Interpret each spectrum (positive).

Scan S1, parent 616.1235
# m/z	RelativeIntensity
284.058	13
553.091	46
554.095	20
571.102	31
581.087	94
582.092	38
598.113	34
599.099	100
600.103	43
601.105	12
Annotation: Level 4: C28H18FN7O9 | [M+H]+. Elutes at 4.2 min.
Annotated peaks: 553.091 C27H14FN6O7+ loss of CH5NO2; 571.102 C27H16FN6O8+ loss of CH3NO; 581.087 C28H14FN6O8+ loss of H2O + NH3; 598.113 C28H17FN7O8+ loss of H2O; 599.099 C28H16FN6O9+ loss of NH3

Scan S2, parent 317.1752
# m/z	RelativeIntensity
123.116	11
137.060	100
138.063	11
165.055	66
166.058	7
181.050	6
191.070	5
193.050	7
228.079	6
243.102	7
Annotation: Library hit: 6-[(3E,5E,7S)-5,7-dimethyl-2-oxonona-3,5-dienyl]-2,4-dihydroxy-3-methylbenzaldehyde; C19H24O4; [M+H]+; CCC(C)C=C(C)C=CC(=O)Cc1cc(O)c(C)c(O)c1C=O. Ambiguous: CCC(C)=CC(C)=CCC(=O)Cc1cc(O)c(C)c(O)c1C=O fits too. Class: Organooxygen compounds. Elutes at 5.0 min.
Annotated peaks: 123.116 C9H15+; 137.060 C8H9O2+; 165.055 C9H9O3+; 181.050 C9H9O4+; 191.070 C11H11O3+; 193.050 C10H9O4+; 243.102 C15H15O3+ loss of C4H10O

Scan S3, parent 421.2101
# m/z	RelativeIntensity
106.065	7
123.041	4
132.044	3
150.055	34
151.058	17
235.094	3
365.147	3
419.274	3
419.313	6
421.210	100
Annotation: Ion C23H30N2NaO4+, likely [M+Na]+ of C23H30N2O4; structure open. Class: Benzene and substituted derivatives. This ion alone may not settle the call. (p = 0.92). Elutes at 5.4 min.
Annotated peaks: 106.065 C7H8N+; 132.044 C8H6NO+; 150.055 C8H8NO2+; 365.147 C19H22N2NaO4+ loss of C4H8; 421.210 precursor

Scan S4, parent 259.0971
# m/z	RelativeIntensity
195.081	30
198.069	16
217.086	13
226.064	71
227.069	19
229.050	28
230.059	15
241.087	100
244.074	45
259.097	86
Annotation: Ion C15H15O4+, likely [M+H]+ of C15H14O4; structure open. (p = 0.92). Elutes at 4.3 min.
Annotated peaks: 195.081 C14H11O+ loss of CH2O2 + H2O; 198.069 C13H10O2+•; 217.086 C13H13O3+ loss of C2H2O; 226.064 C14H10O3+•; 229.050 C13H9O4+ loss of C2H6; 241.087 C15H13O3+ loss of H2O; 244.074 C14H12O4+•; 259.097 precursor

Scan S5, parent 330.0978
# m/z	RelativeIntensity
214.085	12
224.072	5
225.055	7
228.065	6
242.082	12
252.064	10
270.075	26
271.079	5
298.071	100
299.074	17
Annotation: Ion C17H16NO6+, likely [M+H]+ of C17H15NO6; structure open. (p = 0.91). Elutes at 3.4 min.
Annotated peaks: 224.072 C14H10NO2+; 225.055 C14H9O3+; 228.065 C13H10NO3+; 242.082 C14H12NO3+ loss of C3H4O3; 298.071 C16H12NO5+ loss of CH4O

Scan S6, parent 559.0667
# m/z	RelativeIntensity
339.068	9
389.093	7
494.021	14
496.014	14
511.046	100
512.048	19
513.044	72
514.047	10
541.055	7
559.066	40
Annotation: Formula C19H18BrF3N8O4 ([M+H]+), rings plus double bonds: 13. No structure assigned. Elutes at 3.2 min.
Annotated peaks: 494.021 C18H12BrF3N7O2+ loss of CH7NO2; 511.046 C18H15BrF3N8O2+ loss of CH4O2; 513.044 C17H16BrF2N8O4+ loss of C2H3F; 541.055 C19H17BrF3N8O3+ loss of H2O; 559.066 precursor

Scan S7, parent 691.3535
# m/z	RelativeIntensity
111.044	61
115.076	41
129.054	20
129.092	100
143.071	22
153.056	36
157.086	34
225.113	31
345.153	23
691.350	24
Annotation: The ion is C33H55O15+. (p = 0.92). Elutes at 4.8 min.
Annotated peaks: 111.044 C6H7O2+; 115.076 C6H11O2+; 129.054 C6H9O3+; 129.092 C7H13O2+; 143.071 C7H11O3+; 157.086 C8H13O3+; 225.113 C12H17O4+; 691.350 precursor

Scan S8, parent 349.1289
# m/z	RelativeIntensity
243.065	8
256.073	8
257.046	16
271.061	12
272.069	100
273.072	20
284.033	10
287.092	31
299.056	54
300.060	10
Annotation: Ion C18H21O7+, likely [M+H]+ of C18H20O7; structure open. Class: Benzene and substituted derivatives. (p = 0.96). Elutes at 4.0 min.
Annotated peaks: 271.061 C15H11O5+ loss of C3H10O2; 272.069 C15H12O5+•; 287.092 C16H15O5+ loss of C2H6O2

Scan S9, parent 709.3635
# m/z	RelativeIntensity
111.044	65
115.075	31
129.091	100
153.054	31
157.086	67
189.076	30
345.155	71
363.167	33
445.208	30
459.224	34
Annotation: Ion C33H57O16+, likely [M+H]+ of C33H56O16; structure open. Class: Peptidomimetics. (p = 0.98). Elutes at 4.8 min.
Annotated peaks: 111.044 C6H7O2+; 115.075 C6H11O2+; 129.091 C7H13O2+; 153.054 C8H9O3+; 157.086 C8H13O3+; 189.076 C8H13O5+; 345.155 C16H25O8+; 363.167 C16H27O9+; 445.208 C21H33O10+; 459.224 C22H35O10+

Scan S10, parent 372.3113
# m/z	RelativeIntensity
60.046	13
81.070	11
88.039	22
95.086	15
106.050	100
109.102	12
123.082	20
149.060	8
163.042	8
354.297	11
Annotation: The ion is C21H42NO4+. Class: Carboxylic acids and derivatives. (p = 1.00). Elutes at 5.9 min.
Annotated peaks: 81.070 C6H9+; 88.039 C3H6NO2+; 95.086 C7H11+; 106.050 C3H8NO3+; 109.102 C8H13+; 123.082 C8H11O+; 149.060 C9H9O2+

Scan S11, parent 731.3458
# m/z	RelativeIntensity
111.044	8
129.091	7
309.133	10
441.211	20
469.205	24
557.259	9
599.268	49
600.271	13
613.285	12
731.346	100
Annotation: Ion C33H56NaO16+, likely [M+Na]+ of C33H56O16; structure open. (p = 0.94). Elutes at 4.8 min.
Annotated peaks: 111.044 C6H7O2+; 129.091 C7H13O2+; 309.133 C14H22NaO6+; 469.205 C21H34NaO10+; 599.268 C27H44NaO13+; 731.346 precursor

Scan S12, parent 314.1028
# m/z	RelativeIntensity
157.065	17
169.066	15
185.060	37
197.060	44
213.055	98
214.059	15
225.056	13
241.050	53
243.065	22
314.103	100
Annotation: The ion is C17H16NO5+. (p = 0.93). Elutes at 3.4 min.
Annotated peaks: 157.065 C11H9O+; 169.066 C12H9O+; 185.060 C12H9O2+; 197.060 C13H9O2+; 213.055 C13H9O3+; 225.056 C14H9O3+ loss of C3H7NO2; 241.050 C14H9O4+ loss of C3H7NO; 243.065 C14H11O4+ loss of C3H5NO; 314.103 precursor

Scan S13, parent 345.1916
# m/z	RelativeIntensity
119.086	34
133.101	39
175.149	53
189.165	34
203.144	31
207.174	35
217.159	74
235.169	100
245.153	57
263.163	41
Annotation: Ion C17H29O7+, likely [M+H]+ of C17H28O7; structure open. (p = 0.98). Elutes at 3.5 min.
Annotated peaks: 119.086 C9H11+; 133.101 C10H13+; 175.149 C13H19+; 189.165 C14H21+; 203.144 C14H19O+; 217.159 C15H21O+; 235.169 C15H23O2+; 245.153 C16H21O2+
Chance of each structure for C17H28O7 [M+H]+: 3-hydroxytetradec-13-ene-1,3,4-tricarboxylic acid, C=CCCCCCCCCC(C(=O)O)C(O)(CCC(=O)O)C(=O)O: 0.10; O=C1CCC(C(=O)O)(C(CCCCCCCCCCO)C(=O)O)O1: 0.06; O=C(O)CCCCCCCCCCC(=O)CC(CC(=O)O)C(=O)O (in silico): 0.03; something else: 0.81

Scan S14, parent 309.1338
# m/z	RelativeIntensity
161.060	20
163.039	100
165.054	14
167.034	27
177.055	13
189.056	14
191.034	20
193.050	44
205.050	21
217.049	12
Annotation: Neutral formula C16H20O6 ([M+H]+); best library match 5,13,15-trihydroxy-9-methyl-10-oxabicyclo[10.4.0]hexadeca-1(12),13,15-triene-3,11-dione, SMILES CC1CCCC(O)CC(=O)Cc2cc(O)cc(O)c2C(=O)O1. Compound class: Phenylpropanoids and polyketides / Macrolides and analogues. Elutes at 3.4 min.
Annotated peaks: 161.060 C10H9O2+; 163.039 C9H7O3+; 165.054 C9H9O3+; 167.034 C8H7O4+; 177.055 C10H9O3+; 191.034 C10H7O4+; 193.050 C10H9O4+; 205.050 C11H9O4+

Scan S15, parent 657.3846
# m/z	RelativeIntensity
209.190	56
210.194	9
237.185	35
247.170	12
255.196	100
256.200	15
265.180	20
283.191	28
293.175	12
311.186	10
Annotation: The ion is C34H57O12+. (p = 0.93). Elutes at 4.6 min.
Annotated peaks: 209.190 C14H25O+; 237.185 C15H25O2+; 247.170 C16H23O2+; 255.196 C15H27O3+; 265.180 C16H25O3+; 283.191 C16H27O4+; 293.175 C17H25O4+; 311.186 C17H27O5+
Chance of each structure for C17H28O6 [2M+H]+: CCCCCCCCCCC(C(=O)O)C1(C(=O)O)CCC(=O)O1: 0.30; 2-decyl-2-(5-oxooxolan-2-yl)propanedioic acid, CCCCCCCCCCC(C(=O)O)(C(=O)O)C1CCC(=O)O1: 0.04; 2,16-dioxoheptadecanedioic acid, O=C(O)C(=O)CCCCCCCCCCCCCC(=O)C(=O)O: 0.03; something else: 0.63

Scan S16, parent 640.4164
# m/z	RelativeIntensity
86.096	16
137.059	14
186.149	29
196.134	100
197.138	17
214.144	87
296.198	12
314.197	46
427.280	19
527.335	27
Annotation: Tentative: Enniatin B (C33H57N3O9, [M+H]+), CC(C)C1OC(=O)C(C(C)C)N(C)C(=O)C(C(C)C)OC(=O)C(C(C)C)N(C)C(=O)C(C(C)C)OC(=O)C(C(C)C)N(C)C1=O, or a close isomer. Class: Peptidomimetics. Elutes at 5.6 min.
Annotated peaks: 86.096 C5H12N+; 186.149 C10H20NO2+; 196.134 C11H18NO2+; 214.144 C11H20NO3+; 314.197 C16H28NO5+; 427.280 C22H39N2O6+; 527.335 C27H47N2O8+

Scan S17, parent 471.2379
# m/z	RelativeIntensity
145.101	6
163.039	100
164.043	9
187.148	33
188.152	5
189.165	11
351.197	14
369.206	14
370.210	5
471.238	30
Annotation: The ion is C27H35O7+. Class: Benzofurans. (p = 0.99). Elutes at 4.5 min.
Annotated peaks: 145.101 C11H13+; 163.039 C9H7O3+; 187.148 C14H19+; 189.165 C14H21+; 351.197 C23H27O3+; 369.206 C23H29O4+; 471.238 precursor

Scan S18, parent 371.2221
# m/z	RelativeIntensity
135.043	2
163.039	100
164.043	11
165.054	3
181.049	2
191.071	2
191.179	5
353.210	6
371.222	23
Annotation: The ion is C23H31O4+. This ion alone may not settle the call. (p = 0.93). Elutes at 4.4 min.
Annotated peaks: 163.039 C9H7O3+; 371.222 precursor

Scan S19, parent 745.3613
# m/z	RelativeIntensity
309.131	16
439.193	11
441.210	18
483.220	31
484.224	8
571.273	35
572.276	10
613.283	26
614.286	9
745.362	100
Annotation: Ion C34H58NaO16+, likely [M+Na]+ of C34H58O16; structure open. Class: Peptidomimetics. This ion alone may not settle the call. (p = 0.90). Elutes at 5.0 min.
Annotated peaks: 309.131 C14H22NaO6+; 439.193 C20H32NaO9+; 441.210 C20H34NaO9+; 483.220 C22H36NaO10+; 571.273 C26H44NaO12+; 613.283 C28H46NaO13+; 745.362 precursor

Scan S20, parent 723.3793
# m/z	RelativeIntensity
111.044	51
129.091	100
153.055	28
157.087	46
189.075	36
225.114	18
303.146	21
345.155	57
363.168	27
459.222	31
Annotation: Ion C34H59O16+, likely [M+H]+ of C34H58O16; structure open. Class: Peptidomimetics. (p = 0.99). Elutes at 5.0 min.
Annotated peaks: 111.044 C6H7O2+; 129.091 C7H13O2+; 153.055 C8H9O3+; 157.087 C8H13O3+; 345.155 C16H25O8+

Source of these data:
Source: Coniochaeta discospora
Acquired on: impact HD
Preparation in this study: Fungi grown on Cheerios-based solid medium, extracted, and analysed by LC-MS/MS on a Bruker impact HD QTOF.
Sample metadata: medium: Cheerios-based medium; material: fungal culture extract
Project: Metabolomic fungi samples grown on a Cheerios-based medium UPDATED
Tags: Metabolomic, fungi, Microbes, Cheerios
